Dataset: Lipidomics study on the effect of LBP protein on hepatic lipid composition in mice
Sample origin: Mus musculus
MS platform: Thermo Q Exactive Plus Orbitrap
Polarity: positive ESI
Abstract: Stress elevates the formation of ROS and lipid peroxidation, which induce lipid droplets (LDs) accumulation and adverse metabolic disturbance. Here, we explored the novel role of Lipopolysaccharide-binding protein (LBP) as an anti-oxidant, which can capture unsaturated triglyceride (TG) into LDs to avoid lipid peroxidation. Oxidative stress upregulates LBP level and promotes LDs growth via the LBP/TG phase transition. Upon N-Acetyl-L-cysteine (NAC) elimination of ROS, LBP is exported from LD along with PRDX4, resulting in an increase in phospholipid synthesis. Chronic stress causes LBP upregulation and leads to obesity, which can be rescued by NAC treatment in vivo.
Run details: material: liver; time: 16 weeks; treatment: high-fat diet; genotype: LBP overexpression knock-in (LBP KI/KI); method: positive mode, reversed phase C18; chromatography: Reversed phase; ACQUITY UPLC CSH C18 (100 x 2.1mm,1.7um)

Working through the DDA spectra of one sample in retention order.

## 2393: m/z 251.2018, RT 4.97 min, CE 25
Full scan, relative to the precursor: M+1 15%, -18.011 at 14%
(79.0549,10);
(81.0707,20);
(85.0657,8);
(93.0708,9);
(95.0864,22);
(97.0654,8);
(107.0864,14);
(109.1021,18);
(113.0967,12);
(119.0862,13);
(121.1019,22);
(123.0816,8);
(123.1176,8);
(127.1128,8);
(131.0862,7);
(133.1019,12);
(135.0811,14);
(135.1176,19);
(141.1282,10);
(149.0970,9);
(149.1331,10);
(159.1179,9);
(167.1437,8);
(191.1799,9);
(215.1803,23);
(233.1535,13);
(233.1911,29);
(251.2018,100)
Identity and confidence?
The ion is C16H27O2+.
Fragment ions: 79.0549 = C6H7+; 81.0707 = C6H9+; 85.0657 = C5H9O+; 93.0708 = C7H9+; 95.0864 = C7H11+; 97.0654 = C6H9O+; 107.0864 = C8H11+; 109.1021 = C8H13+; 113.0967 = C7H13O+; 119.0862 = C9H11+; 121.1019 = C9H13+; 123.0816 = C8H11O+; 123.1176 = C9H15+; 127.1128 = C8H15O+; 131.0862 = C10H11+; 133.1019 = C10H13+; 135.0811 = C9H11O+; 135.1176 = C10H15+; 141.1282 = C9H17O+; 149.0970 = C10H13O+; 149.1331 = C11H17+; 167.1437 = C11H19O+ loss of C5H8O; 215.1803 = C16H23+ loss of 2 H2O; 233.1911 = C16H25O+ loss of H2O; 251.2018 = C16H27O2+ (precursor)

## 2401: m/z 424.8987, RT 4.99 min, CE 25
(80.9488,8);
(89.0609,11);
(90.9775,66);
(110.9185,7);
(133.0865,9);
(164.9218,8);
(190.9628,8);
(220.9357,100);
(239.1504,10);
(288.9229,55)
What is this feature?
Unassigned.

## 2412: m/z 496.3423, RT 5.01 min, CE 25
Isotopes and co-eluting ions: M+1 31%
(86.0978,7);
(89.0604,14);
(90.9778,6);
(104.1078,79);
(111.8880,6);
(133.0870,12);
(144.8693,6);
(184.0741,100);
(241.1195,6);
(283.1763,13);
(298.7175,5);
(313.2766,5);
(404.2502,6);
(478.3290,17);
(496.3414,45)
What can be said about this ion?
Fragments are those of a lysophosphatidylcholine. Mass fits LPC 16:0, C24H50NO7P, as [M+H]+.
Fragment ions: 86.0978 = C5H12N+; 104.1078 = C5H14NO+; 184.0741 = C5H15NO4P+; 313.2766 = C19H37O3+; 496.3414 = C24H51NO7P+ (precursor)

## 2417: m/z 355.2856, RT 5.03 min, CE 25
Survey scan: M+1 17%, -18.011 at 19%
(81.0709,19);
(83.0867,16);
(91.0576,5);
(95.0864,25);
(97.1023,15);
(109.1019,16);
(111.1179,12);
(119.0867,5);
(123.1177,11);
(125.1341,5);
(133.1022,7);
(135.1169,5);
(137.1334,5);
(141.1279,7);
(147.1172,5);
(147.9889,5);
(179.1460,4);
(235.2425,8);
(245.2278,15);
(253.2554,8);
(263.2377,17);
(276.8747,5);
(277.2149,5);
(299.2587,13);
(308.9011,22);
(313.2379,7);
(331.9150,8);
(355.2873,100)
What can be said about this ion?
The ion is C21H39O4+.
Fragment ions: 81.0709 = C6H9+; 83.0867 = C6H11+; 95.0864 = C7H11+; 97.1023 = C7H13+; 109.1019 = C8H13+; 111.1179 = C8H15+; 119.0867 = C9H11+; 123.1177 = C9H15+; 125.1341 = C9H17+; 133.1022 = C10H13+; 137.1334 = C10H17+; 141.1279 = C9H17O+; 147.1172 = C11H15+; 245.2278 = C18H29+; 253.2554 = C17H33O+; 355.2873 = C21H39O4+ (precursor)

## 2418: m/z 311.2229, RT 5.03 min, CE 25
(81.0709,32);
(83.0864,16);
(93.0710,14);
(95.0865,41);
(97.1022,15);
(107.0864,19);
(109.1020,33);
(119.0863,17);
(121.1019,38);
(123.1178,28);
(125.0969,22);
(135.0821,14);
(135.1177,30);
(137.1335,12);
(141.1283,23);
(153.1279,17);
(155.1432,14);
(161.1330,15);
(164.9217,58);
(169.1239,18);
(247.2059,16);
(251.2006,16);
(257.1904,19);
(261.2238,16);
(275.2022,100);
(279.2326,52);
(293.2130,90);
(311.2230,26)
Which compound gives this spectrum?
The ion is C18H31O4+.
Fragment ions: 81.0709 = C6H9+; 83.0864 = C6H11+; 93.0710 = C7H9+; 95.0865 = C7H11+; 97.1022 = C7H13+; 107.0864 = C8H11+; 109.1020 = C8H13+; 119.0863 = C9H11+; 121.1019 = C9H13+; 123.1178 = C9H15+; 125.0969 = C8H13O+; 135.0821 = C9H11O+; 135.1177 = C10H15+; 137.1335 = C10H17+; 141.1283 = C9H17O+; 153.1279 = C10H17O+; 161.1330 = C12H17+; 169.1239 = C10H17O2+; 275.2022 = C18H27O2+ loss of 2 H2O; 293.2130 = C18H29O3+ loss of H2O; 311.2230 = C18H31O4+ (precursor)

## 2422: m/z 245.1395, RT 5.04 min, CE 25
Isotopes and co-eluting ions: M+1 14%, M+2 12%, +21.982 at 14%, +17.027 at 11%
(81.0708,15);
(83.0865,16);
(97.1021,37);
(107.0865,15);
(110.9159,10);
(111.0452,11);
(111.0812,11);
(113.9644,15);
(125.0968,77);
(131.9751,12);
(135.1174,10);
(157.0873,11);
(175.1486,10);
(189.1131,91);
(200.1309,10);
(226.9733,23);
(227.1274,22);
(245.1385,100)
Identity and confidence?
Unknown.

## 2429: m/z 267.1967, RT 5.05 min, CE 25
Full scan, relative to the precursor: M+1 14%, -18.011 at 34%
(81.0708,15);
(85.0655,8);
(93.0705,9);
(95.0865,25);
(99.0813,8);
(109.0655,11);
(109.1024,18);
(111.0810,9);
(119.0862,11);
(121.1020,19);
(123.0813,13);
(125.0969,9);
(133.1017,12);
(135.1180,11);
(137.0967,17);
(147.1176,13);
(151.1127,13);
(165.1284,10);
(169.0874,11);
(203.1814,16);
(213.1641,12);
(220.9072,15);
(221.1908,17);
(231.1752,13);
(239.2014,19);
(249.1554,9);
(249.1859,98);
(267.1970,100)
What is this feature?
The ion is C16H27O3+.
Fragment ions: 81.0708 = C6H9+; 85.0655 = C5H9O+; 93.0705 = C7H9+; 95.0865 = C7H11+; 99.0813 = C6H11O+; 109.0655 = C7H9O+; 109.1024 = C8H13+; 111.0810 = C7H11O+; 119.0862 = C9H11+; 121.1020 = C9H13+; 123.0813 = C8H11O+; 125.0969 = C8H13O+; 133.1017 = C10H13+; 135.1180 = C10H15+; 137.0967 = C9H13O+; 147.1176 = C11H15+; 151.1127 = C10H15O+; 165.1284 = C11H17O+; 169.0874 = C9H13O3+ loss of C7H14; 203.1814 = C15H23+ loss of CH2O2 + H2O; 249.1859 = C16H25O2+ loss of H2O; 267.1970 = C16H27O3+ (precursor)

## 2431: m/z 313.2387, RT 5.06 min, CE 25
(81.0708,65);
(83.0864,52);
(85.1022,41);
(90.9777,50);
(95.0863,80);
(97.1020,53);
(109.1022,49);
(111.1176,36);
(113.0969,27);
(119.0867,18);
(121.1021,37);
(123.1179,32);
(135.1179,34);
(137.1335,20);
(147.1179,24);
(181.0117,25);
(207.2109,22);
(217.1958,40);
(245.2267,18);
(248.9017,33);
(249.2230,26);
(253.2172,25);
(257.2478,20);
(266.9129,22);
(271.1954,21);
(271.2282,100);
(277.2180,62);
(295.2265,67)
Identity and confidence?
The ion is C18H33O4+.
Fragment ions: 81.0708 = C6H9+; 83.0864 = C6H11+; 85.1022 = C6H13+; 95.0863 = C7H11+; 97.1020 = C7H13+; 109.1022 = C8H13+; 111.1176 = C8H15+; 113.0969 = C7H13O+; 119.0867 = C9H11+; 121.1021 = C9H13+; 123.1179 = C9H15+; 135.1179 = C10H15+; 137.1335 = C10H17+; 147.1179 = C11H15+; 249.2230 = C17H29O+ loss of CH2O2 + H2O; 253.2172 = C16H29O2+ loss of C2H4O2; 271.2282 = C16H31O3+ loss of C2H2O; 277.2180 = C18H29O2+ loss of 2 H2O

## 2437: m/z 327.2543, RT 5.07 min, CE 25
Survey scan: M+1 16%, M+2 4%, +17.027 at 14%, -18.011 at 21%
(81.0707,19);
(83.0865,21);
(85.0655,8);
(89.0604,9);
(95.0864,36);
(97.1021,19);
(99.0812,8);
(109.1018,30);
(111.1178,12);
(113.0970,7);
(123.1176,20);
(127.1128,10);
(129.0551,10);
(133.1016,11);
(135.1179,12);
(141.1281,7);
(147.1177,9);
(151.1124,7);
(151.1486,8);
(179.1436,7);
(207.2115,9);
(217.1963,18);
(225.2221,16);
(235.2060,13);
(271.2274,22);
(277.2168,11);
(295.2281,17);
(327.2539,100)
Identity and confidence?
The ion is C19H35O4+.
Fragment ions: 81.0707 = C6H9+; 83.0865 = C6H11+; 85.0655 = C5H9O+; 95.0864 = C7H11+; 97.1021 = C7H13+; 99.0812 = C6H11O+; 109.1018 = C8H13+; 111.1178 = C8H15+; 113.0970 = C7H13O+; 123.1176 = C9H15+; 127.1128 = C8H15O+; 129.0551 = C6H9O3+; 133.1016 = C10H13+; 135.1179 = C10H15+; 141.1281 = C9H17O+; 147.1177 = C11H15+; 151.1124 = C10H15O+; 151.1486 = C11H19+; 179.1436 = C12H19O+; 207.2115 = C15H27+; 217.1963 = C16H25+; 295.2281 = C18H31O3+ loss of CH4O; 327.2539 = C19H35O4+ (precursor)

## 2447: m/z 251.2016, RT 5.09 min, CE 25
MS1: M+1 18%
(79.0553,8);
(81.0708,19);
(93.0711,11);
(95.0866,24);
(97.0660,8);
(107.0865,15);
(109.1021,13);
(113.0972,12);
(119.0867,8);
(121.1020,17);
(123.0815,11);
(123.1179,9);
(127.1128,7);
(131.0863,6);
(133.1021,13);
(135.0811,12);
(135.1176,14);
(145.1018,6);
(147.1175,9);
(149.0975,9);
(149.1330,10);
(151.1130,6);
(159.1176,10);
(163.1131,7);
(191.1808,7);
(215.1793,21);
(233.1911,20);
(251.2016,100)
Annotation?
The ion is C16H27O2+.
Fragment ions: 79.0553 = C6H7+; 81.0708 = C6H9+; 93.0711 = C7H9+; 95.0866 = C7H11+; 97.0660 = C6H9O+; 107.0865 = C8H11+; 109.1021 = C8H13+; 113.0972 = C7H13O+; 119.0867 = C9H11+; 121.1020 = C9H13+; 123.0815 = C8H11O+; 123.1179 = C9H15+; 127.1128 = C8H15O+; 131.0863 = C10H11+; 133.1021 = C10H13+; 135.0811 = C9H11O+; 135.1176 = C10H15+; 147.1175 = C11H15+; 149.0975 = C10H13O+; 149.1330 = C11H17+; 151.1130 = C10H15O+; 163.1131 = C11H15O+ loss of C5H12O; 191.1808 = C14H23+ loss of C2H4O2; 233.1911 = C16H25O+ loss of H2O; 251.2016 = C16H27O2+ (precursor)

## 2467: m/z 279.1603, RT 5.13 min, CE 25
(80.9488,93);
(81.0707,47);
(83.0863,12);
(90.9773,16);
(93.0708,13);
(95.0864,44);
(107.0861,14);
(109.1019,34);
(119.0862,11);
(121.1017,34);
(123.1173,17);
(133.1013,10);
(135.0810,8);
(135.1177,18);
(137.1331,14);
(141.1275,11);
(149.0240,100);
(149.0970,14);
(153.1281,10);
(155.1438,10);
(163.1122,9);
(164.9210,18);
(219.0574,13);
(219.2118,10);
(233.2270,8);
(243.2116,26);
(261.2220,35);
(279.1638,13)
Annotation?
The ion is C16H23O4+.
Fragment ions: 81.0707 = C6H9+; 83.0863 = C6H11+; 93.0708 = C7H9+; 95.0864 = C7H11+; 107.0861 = C8H11+; 109.1019 = C8H13+; 119.0862 = C9H11+; 121.1017 = C9H13+; 123.1173 = C9H15+; 135.0810 = C9H11O+; 135.1177 = C10H15+; 137.1331 = C10H17+; 141.1275 = C9H17O+; 149.0240 = C8H5O3+; 149.0970 = C10H13O+; 153.1281 = C10H17O+; 155.1438 = C10H19O+; 163.1122 = C11H15O+; 279.1638 = C16H23O4+ (precursor)

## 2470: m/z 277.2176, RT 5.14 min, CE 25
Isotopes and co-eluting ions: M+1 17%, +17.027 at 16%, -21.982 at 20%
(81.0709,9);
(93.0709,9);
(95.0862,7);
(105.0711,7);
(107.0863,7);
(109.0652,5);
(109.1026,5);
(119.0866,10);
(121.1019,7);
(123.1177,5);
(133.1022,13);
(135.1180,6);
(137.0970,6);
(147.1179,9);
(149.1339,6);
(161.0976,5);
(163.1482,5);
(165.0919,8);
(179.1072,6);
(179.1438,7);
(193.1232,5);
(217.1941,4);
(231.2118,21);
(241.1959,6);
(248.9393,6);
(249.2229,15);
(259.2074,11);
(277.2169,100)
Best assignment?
The ion is C18H29O2+.
Fragment ions: 81.0709 = C6H9+; 93.0709 = C7H9+; 95.0862 = C7H11+; 105.0711 = C8H9+; 107.0863 = C8H11+; 109.0652 = C7H9O+; 109.1026 = C8H13+; 119.0866 = C9H11+; 121.1019 = C9H13+; 123.1177 = C9H15+; 133.1022 = C10H13+; 135.1180 = C10H15+; 137.0970 = C9H13O+; 147.1179 = C11H15+; 149.1339 = C11H17+; 161.0976 = C11H13O+; 165.0919 = C10H13O2+; 179.1072 = C11H15O2+ loss of C7H14; 179.1438 = C12H19O+ loss of C6H10O; 193.1232 = C12H17O2+ loss of C6H12; 231.2118 = C17H27+ loss of CH2O2; 249.2229 = C17H29O+ loss of CO; 259.2074 = C18H27O+ loss of H2O; 277.2169 = C18H29O2+ (precursor)

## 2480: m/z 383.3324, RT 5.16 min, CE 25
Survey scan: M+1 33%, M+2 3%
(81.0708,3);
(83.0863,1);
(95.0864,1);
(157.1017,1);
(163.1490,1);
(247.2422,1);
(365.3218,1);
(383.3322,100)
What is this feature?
The ion is C27H43O+.
Fragment ions: 81.0708 = C6H9+; 83.0863 = C6H11+; 95.0864 = C7H11+; 157.1017 = C12H13+; 163.1490 = C12H19+; 365.3218 = C27H41+ loss of H2O; 383.3322 = C27H43O+ (precursor)

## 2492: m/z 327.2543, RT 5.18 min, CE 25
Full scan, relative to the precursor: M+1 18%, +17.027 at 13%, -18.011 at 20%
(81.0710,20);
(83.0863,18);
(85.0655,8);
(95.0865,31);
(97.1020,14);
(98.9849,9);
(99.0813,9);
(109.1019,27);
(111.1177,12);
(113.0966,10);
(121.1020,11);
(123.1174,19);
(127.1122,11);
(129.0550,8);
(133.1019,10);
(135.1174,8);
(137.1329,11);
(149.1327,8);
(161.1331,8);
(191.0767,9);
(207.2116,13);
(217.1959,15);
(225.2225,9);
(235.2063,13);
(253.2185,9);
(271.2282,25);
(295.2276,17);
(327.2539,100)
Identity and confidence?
The ion is C19H35O4+.
Fragment ions: 81.0710 = C6H9+; 83.0863 = C6H11+; 85.0655 = C5H9O+; 95.0865 = C7H11+; 97.1020 = C7H13+; 99.0813 = C6H11O+; 109.1019 = C8H13+; 111.1177 = C8H15+; 113.0966 = C7H13O+; 121.1020 = C9H13+; 123.1174 = C9H15+; 127.1122 = C8H15O+; 129.0550 = C6H9O3+; 133.1019 = C10H13+; 135.1174 = C10H15+; 137.1329 = C10H17+; 161.1331 = C12H17+; 207.2116 = C15H27+; 217.1959 = C16H25+; 225.2225 = C15H29O+; 253.2185 = C16H29O2+ loss of C3H6O2; 271.2282 = C16H31O3+ loss of C3H4O; 327.2539 = C19H35O4+ (precursor)

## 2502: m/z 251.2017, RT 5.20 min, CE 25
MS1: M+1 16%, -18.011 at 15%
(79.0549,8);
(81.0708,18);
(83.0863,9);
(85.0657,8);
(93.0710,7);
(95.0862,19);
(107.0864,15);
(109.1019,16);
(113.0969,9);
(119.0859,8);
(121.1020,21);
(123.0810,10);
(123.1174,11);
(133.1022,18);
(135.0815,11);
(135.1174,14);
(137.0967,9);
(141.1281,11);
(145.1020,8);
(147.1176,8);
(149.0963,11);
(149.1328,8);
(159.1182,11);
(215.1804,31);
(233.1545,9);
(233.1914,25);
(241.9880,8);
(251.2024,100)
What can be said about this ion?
The ion is C16H27O2+.
Fragment ions: 79.0549 = C6H7+; 81.0708 = C6H9+; 83.0863 = C6H11+; 85.0657 = C5H9O+; 93.0710 = C7H9+; 95.0862 = C7H11+; 107.0864 = C8H11+; 109.1019 = C8H13+; 113.0969 = C7H13O+; 119.0859 = C9H11+; 121.1020 = C9H13+; 123.0810 = C8H11O+; 123.1174 = C9H15+; 133.1022 = C10H13+; 135.0815 = C9H11O+; 135.1174 = C10H15+; 137.0967 = C9H13O+; 141.1281 = C9H17O+; 147.1176 = C11H15+; 149.1328 = C11H17+; 215.1804 = C16H23+ loss of 2 H2O; 233.1914 = C16H25O+ loss of H2O; 251.2024 = C16H27O2+ (precursor)

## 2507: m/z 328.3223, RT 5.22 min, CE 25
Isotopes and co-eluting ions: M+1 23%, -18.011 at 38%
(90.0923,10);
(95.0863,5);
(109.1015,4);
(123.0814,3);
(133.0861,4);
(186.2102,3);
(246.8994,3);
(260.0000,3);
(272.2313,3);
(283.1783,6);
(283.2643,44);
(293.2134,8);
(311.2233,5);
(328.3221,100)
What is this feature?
The ion is C20H42NO2+.
Ranked candidates for C20H41NO2 [M+H]+: 2-(dimethylamino)ethyl hexadecanoate, CCCCCCCCCCCCCCCC(=O)OCCN(C)C, p=0.25; 1-(dimethylamino)ethyl hexadecanoate, CCCCCCCCCCCCCCCC(=O)OC(C)N(C)C, p=0.07; N-ethyl-N-(2-hydroxyethyl)hexadecanamide, CCCCCCCCCCCCCCCC(=O)N(CC)CCO, p=0.06; other, p=0.62
Fragment ions: 90.0923 = C4H12NO+; 95.0863 = C7H11+; 109.1015 = C8H13+; 123.0814 = C8H11O+; 283.2643 = C18H35O2+ loss of C2H7N; 328.3221 = C20H42NO2+ (precursor)

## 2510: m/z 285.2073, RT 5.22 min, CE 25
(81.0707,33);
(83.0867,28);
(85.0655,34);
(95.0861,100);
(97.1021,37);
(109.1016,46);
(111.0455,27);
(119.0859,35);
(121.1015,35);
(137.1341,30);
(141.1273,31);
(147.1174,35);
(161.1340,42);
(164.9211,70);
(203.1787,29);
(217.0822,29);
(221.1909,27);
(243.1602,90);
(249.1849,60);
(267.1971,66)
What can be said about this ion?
The ion is C16H29O4+.
Fragment ions: 81.0707 = C6H9+; 83.0867 = C6H11+; 85.0655 = C5H9O+; 95.0861 = C7H11+; 97.1021 = C7H13+; 109.1016 = C8H13+; 111.0455 = C6H7O2+; 119.0859 = C9H11+; 121.1015 = C9H13+; 137.1341 = C10H17+; 147.1174 = C11H15+; 221.1909 = C15H25O+ loss of CH2O2 + H2O; 243.1602 = C13H23O4+ loss of C3H6; 267.1971 = C16H27O3+ loss of H2O

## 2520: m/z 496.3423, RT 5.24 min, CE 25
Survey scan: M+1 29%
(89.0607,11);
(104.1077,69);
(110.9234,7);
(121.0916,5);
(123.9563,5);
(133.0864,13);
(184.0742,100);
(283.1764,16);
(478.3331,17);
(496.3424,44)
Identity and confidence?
Lipid: LPC 16:0 (C24H50NO7P, [M+H]+).
Fragment ions: 104.1077 = C5H14NO+; 184.0742 = C5H15NO4P+; 478.3331 = C24H49NO6P+ loss of H2O; 496.3424 = C24H51NO7P+ (precursor)

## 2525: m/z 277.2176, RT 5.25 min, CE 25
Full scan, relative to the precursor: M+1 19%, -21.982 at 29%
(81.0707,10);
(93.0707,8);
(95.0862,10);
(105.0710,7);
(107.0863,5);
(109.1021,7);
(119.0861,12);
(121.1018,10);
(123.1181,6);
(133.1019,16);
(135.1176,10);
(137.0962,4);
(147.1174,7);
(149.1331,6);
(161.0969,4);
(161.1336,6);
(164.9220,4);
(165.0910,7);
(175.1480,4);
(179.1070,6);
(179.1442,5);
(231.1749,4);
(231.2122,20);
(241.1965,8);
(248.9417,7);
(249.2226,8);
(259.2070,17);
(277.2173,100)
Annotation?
The ion is C18H29O2+.
Fragment ions: 81.0707 = C6H9+; 93.0707 = C7H9+; 95.0862 = C7H11+; 105.0710 = C8H9+; 107.0863 = C8H11+; 109.1021 = C8H13+; 119.0861 = C9H11+; 121.1018 = C9H13+; 123.1181 = C9H15+; 133.1019 = C10H13+; 135.1176 = C10H15+; 147.1174 = C11H15+; 149.1331 = C11H17+; 161.0969 = C11H13O+; 161.1336 = C12H17+; 179.1442 = C12H19O+ loss of C6H10O; 231.2122 = C17H27+ loss of CH2O2; 241.1965 = C18H25+ loss of 2 H2O; 249.2226 = C17H29O+ loss of CO; 259.2070 = C18H27O+ loss of H2O; 277.2173 = C18H29O2+ (precursor)

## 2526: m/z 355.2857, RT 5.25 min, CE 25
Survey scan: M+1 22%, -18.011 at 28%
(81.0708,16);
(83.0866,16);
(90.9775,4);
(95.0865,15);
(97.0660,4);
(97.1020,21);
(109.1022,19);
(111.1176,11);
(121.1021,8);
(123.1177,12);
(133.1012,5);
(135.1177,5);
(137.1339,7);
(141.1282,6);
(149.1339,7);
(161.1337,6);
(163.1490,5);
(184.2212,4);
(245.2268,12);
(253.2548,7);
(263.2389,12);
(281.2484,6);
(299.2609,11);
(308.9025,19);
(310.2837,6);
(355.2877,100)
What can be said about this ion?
The ion is C21H39O4+. May be an in-source fragment.
Fragment ions: 81.0708 = C6H9+; 83.0866 = C6H11+; 95.0865 = C7H11+; 97.0660 = C6H9O+; 97.1020 = C7H13+; 109.1022 = C8H13+; 111.1176 = C8H15+; 121.1021 = C9H13+; 123.1177 = C9H15+; 135.1177 = C10H15+; 137.1339 = C10H17+; 141.1282 = C9H17O+; 149.1339 = C11H17+; 161.1337 = C12H17+; 163.1490 = C12H19+; 253.2548 = C17H33O+; 263.2389 = C18H31O+ loss of C3H8O3; 299.2609 = C18H35O3+ loss of C3H4O; 355.2877 = C21H39O4+ (precursor)
